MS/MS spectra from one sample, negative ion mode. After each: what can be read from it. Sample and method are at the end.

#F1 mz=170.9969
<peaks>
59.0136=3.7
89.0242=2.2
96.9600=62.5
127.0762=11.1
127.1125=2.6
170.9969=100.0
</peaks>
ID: The ion is C3H7O6S-. Class: Organic sulfuric acids and derivatives. (p = 0.91). Observed at 0.4 min. Collision energy 40.
Fragment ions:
  170.9969: C3H7O6S- precursor
  96.9600: HO4S-
  59.0136: C2H3O2-

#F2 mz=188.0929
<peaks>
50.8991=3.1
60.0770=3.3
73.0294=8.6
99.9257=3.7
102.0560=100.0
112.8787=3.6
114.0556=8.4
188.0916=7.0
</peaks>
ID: C8H14NO4-; most likely C8H15NO4 as [M-H]-. No structure assigned. (p = 0.99). Observed at 0.1 min. Collision energy 40.
Fragment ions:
  188.0916: C8H14NO4- precursor
  114.0556: C5H8NO2-
  102.0560: C4H8NO2-
  73.0294: C3H5O2-
Candidates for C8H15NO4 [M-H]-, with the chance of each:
  3-(2-carboxypropylamino)-2-methylpropanoic acid, CC(CNCC(C)C(=O)O)C(=O)O, p=0.29
  methyl 3-[(3-methoxy-3-oxopropyl)amino]propanoate, COC(=O)CCNCCC(=O)OC, p=0.05
  something else, p=0.66

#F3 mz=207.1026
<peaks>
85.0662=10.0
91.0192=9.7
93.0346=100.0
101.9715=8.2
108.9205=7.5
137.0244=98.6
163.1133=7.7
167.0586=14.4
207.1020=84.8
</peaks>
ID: C12H15O3-; most likely C12H16O3 as [M-H]-. No structure assigned. Class: Benzene and substituted derivatives. (p = 0.98). Observed at 0.1 min. Collision energy 40.
Fragment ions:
  207.1020: C12H15O3- precursor
  163.1133: C11H15O-
  137.0244: C7H5O3-
  93.0346: C6H5O-
  85.0662: C5H9O-
Candidates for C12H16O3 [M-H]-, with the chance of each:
  Isoamyl salicylate, CC(C)CCOC(=O)c1ccccc1O, p=0.32
  Amyl salicylate, CCCCCOC(=O)c1ccccc1O, p=0.21
  2-methylbutyl 2-hydroxybenzoate, CCC(C)COC(=O)c1ccccc1O, p=0.04
  something else, p=0.43

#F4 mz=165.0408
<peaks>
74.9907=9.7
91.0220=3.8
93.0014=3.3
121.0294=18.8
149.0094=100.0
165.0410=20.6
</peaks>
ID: Not annotated. Observed at 0.1 min. Collision energy 40.

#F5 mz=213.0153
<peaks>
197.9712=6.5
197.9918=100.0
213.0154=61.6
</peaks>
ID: C7H5N2O6-; most likely C7H6N2O6 as [M-H]-. No structure assigned. (p = 0.91). Observed at 0.1 min. Collision energy 40.

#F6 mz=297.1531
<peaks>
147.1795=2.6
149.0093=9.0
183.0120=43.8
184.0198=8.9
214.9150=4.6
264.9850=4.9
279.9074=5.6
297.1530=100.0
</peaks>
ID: The ion is C16H25O3S-. (p = 0.97). Observed at 0.1 min. Collision energy 40.
Fragment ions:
  297.1530: C16H25O3S- precursor
  184.0198: C8H8O3S-•
  183.0120: C8H7O3S-

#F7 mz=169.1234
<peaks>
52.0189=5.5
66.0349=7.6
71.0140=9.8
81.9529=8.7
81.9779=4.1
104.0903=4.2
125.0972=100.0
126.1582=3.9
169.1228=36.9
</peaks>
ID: C10H17O2-; most likely C10H18O2 as [M-H]-. No structure assigned. (p = 0.91). Observed at 0.2 min. Collision energy 40.
Fragment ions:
  169.1228: C10H17O2- precursor
  125.0972: C8H13O-
  71.0140: C3H3O2-

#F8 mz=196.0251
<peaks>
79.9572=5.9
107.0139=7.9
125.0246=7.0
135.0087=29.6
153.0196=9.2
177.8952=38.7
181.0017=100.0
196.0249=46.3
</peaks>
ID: C8H6NO5-; most likely C8H7NO5 as [M-H]-. No structure assigned. Class: Benzene and substituted derivatives. (p = 0.99). Observed at 0.1 min. Collision energy 40.
Fragment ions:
  196.0249: C8H6NO5- precursor
  153.0196: C7H5O4-
  125.0246: C6H5O3-
Candidates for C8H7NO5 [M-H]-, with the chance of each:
  5-Nitrovanillin, COc1cc(C=O)cc([N+](=O)[O-])c1O, p=0.39
  (4-hydroxy-3-methoxyphenyl)-nitromethanone, COc1cc(C(=O)[N+](=O)[O-])ccc1O, p=0.03
  something else, p=0.58

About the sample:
MS platform: Thermo Q Exactive HF-X Orbitrap
Sample: run type: pooled QC; method: negative ion data-dependent MS/MS; material: Blood (serum); chromatography: HILIC; SeQuant ZIC- pHILIC (150 x 2.1mm,5um)
Project: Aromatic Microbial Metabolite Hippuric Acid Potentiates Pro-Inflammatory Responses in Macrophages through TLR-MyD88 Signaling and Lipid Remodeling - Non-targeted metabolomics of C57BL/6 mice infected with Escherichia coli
